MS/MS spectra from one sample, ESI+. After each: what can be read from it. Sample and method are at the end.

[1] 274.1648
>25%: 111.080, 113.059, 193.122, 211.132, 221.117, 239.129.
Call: Likely formula C13H20O5 ([M+NH4]+, ion C13H24NO5+). RT 2.8 min. CE 30.
Structure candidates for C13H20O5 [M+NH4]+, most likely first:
CC1CC(C)(C2OC(=O)C(C)C(O)C2C)OC1=O: 19%
CC(=O)C1(C)CC2(O)CC(C)(C(C)=O)OC2(C)O1: 8%
none of these: 73%
Assigned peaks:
221.117 C13H17O3+ (loss of 2 H2O + NH3)
211.132 C12H19O3+ (loss of CH5NO2)
193.122 C12H17O2+ (loss of CH7NO3)
113.059 C6H9O2+
111.080 C7H11O+

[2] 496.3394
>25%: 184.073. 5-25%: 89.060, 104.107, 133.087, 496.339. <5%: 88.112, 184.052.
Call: The ion is C24H51NO7P+. RT 2.9 min. CE 30.
Assigned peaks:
496.339 C24H51NO7P+ (precursor)
184.073 C5H15NO4P+
104.107 C5H14NO+
88.112 C5H14N+

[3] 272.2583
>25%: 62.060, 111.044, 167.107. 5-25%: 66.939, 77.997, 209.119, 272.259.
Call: [M+H]+ of NAE 14:0, C16H33NO2 (rule-based lipid annotation). RT 2.8 min. CE 30.
Assigned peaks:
272.259 C16H34NO2+ (precursor)
62.060 C2H8NO+

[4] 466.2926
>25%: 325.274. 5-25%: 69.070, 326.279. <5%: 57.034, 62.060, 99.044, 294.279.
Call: Lipid: LPE 17:1 (C22H44NO7P, [M+H]+). RT 2.9 min. CE 30.
Assigned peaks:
325.274 C20H37O3+
294.279 C19H36NO+
99.044 C5H7O2+
69.070 C5H9+
62.060 C2H8NO+
57.034 C3H5O+

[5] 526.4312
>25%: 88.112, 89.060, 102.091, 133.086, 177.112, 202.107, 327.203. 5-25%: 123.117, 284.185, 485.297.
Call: The ion is C27H60NO8+. Class: Organooxygen compounds. RT 2.9 min. CE 30.
Assigned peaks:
284.185 C15H26NO4+
202.107 C9H16NO4+
123.117 C9H15+

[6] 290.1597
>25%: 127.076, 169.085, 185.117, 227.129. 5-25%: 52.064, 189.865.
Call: Likely formula C13H20O6 ([M+NH4]+, ion C13H24NO6+). RT 2.8 min. CE 30.
Assigned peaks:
185.117 C10H17O3+
169.085 C9H13O3+
127.076 C7H11O2+

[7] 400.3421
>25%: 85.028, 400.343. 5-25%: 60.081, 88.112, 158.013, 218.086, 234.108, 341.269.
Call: CAR 16:0, C23H45NO4, [M+H]+; acylcarnitine by its class-specific fragments. RT 2.8 min. CE 30.
Assigned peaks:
400.343 C23H46NO4+ (precursor)
88.112 C5H14N+
85.028 C4H5O2+
60.081 C3H10N+

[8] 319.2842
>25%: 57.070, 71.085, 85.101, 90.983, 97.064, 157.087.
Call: Likely formula C18H38O4 ([M+H]+, ion C18H39O4+). RT 2.8 min. CE 30.
Assigned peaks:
97.064 C6H9O+
85.101 C6H13+
71.085 C5H11+
57.070 C4H9+

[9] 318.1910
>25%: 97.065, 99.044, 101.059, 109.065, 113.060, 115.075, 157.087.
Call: Likely formula C15H24O6 ([M+NH4]+, ion C15H28NO6+). RT 2.8 min. CE 30.
Assigned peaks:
115.075 C6H11O2+
113.060 C6H9O2+
109.065 C7H9O+
101.059 C5H9O2+
99.044 C5H7O2+
97.065 C6H9O+

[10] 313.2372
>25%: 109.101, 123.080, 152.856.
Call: The ion is C18H33O4+. RT 2.8 min. CE 30.
Assigned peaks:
123.080 C8H11O+
109.101 C8H13+

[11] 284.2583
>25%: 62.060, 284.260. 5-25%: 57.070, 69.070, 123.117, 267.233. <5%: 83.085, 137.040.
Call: Fragments are those of a N-acylethanolamine. Mass fits NAE 15:1, C17H33NO2, as [M+H]+. RT 2.8 min. CE 30.
Assigned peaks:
284.260 C17H34NO2+ (precursor)
123.117 C9H15+
83.085 C6H11+
69.070 C5H9+
62.060 C2H8NO+
57.070 C4H9+

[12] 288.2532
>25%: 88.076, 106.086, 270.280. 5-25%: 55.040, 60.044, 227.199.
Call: Lauryl diethanolamide, CCCCCCCCCCCC(=O)N(CCO)CCO or a close isomer (C16H33NO3, [M+H]+). Class: Fatty Acyls. RT 2.9 min. CE 30.
Structure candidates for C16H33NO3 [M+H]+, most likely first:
Lauryl diethanolamide, CCCCCCCCCCCC(=O)N(CCO)CCO: 15%
none of these: 85%
Assigned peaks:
106.086 C4H12NO2+
88.076 C4H10NO+
60.044 C2H6NO+

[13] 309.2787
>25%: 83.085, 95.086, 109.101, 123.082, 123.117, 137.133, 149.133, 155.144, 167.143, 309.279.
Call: The ion is C20H37O2+. RT 2.9 min. CE 30.
Assigned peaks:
309.279 C20H37O2+ (precursor)
167.143 C11H19O+
155.144 C10H19O+
149.133 C11H17+
137.133 C10H17+
123.117 C9H15+
109.101 C8H13+
95.086 C7H11+
83.085 C6H11+

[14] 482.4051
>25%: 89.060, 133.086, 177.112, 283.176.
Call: Likely formula C25H52O7 ([M+NH4]+, ion C25H56NO7+). Class: Organooxygen compounds. RT 2.9 min. CE 30.
Structure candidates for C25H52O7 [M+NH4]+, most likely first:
CCCCCCCCCCCCCOCCOCCOCCOCCOCCOCCO: 28%
CCCCCCCCCCCC(C)OCCOCCOCCOCCOCCOCCO (in silico): 6%
none of these: 66%

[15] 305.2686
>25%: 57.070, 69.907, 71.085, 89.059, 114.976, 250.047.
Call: Likely formula C17H36O4 ([M+H]+, ion C17H37O4+). RT 2.8 min. CE 30.
Structure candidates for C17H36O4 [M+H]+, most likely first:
2-[2-(2-undecoxyethoxy)ethoxy]ethanol, CCCCCCCCCCCOCCOCCOCCO: 43%
CCCCCCCCCCOCCCOCCOCCO (in silico): 3%
2-[2-[2-(3-methyldecoxy)ethoxy]ethoxy]ethanol, CCCCCCCC(C)CCOCCOCCOCCO: 3%
none of these: 51%
Assigned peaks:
71.085 C5H11+
57.070 C4H9+

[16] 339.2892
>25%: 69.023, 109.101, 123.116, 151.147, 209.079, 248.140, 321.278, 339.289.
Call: The ion is C21H39O3+. May be an in-source fragment. RT 2.9 min. CE 30.
Assigned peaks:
339.289 C21H39O3+ (precursor)
321.278 C21H37O2+ (loss of H2O)
151.147 C11H19+
123.116 C9H15+
109.101 C8H13+

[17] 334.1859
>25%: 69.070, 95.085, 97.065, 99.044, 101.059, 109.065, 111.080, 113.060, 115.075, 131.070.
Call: The ion is C15H28NO7+. RT 2.9 min. CE 30.
Assigned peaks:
131.070 C6H11O3+
115.075 C6H11O2+
113.060 C6H9O2+
111.080 C7H11O+
109.065 C7H9O+
101.059 C5H9O2+
99.044 C5H7O2+
97.065 C6H9O+
95.085 C7H11+
69.070 C5H9+

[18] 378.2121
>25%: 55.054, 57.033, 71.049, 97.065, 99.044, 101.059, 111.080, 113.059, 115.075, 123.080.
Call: The ion is C17H32NO8+. RT 2.8 min. CE 30.
Assigned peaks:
123.080 C8H11O+
115.075 C6H11O2+
113.059 C6H9O2+
111.080 C7H11O+
101.059 C5H9O2+
99.044 C5H7O2+
97.065 C6H9O+
71.049 C4H7O+
57.033 C3H5O+
55.054 C4H7+

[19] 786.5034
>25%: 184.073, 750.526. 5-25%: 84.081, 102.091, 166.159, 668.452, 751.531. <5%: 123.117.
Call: Precursor ion composition C45H73NO8P+; no structure assigned. RT 2.8 min. CE 30.
Assigned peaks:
184.073 C5H15NO4P+
166.159 C11H20N+
123.117 C9H15+
102.091 C5H12NO+
84.081 C5H10N+

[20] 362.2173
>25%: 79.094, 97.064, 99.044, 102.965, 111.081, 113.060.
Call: The ion is C17H32NO7+. RT 2.8 min. CE 30.
Structure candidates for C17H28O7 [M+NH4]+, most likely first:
[6-oxo-6-(2-prop-2-enoyloxyethoxy)hexyl] 6-hydroxyhexanoate, C=CC(=O)OCCOC(=O)CCCCCOC(=O)CCCCCO: 11%
C=CC(=O)OCCCOC(C1COC(C)(C)O1)C1COC(C)(C)O1: 4%
none of these: 85%
Assigned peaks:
113.060 C6H9O2+
111.081 C7H11O+
99.044 C5H7O2+
97.064 C6H9O+

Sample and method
Instrument: Thermo Orbitrap ID-X Tribrid
Run type: pooled QC
Method: positive mode lipidomics, C18
Sample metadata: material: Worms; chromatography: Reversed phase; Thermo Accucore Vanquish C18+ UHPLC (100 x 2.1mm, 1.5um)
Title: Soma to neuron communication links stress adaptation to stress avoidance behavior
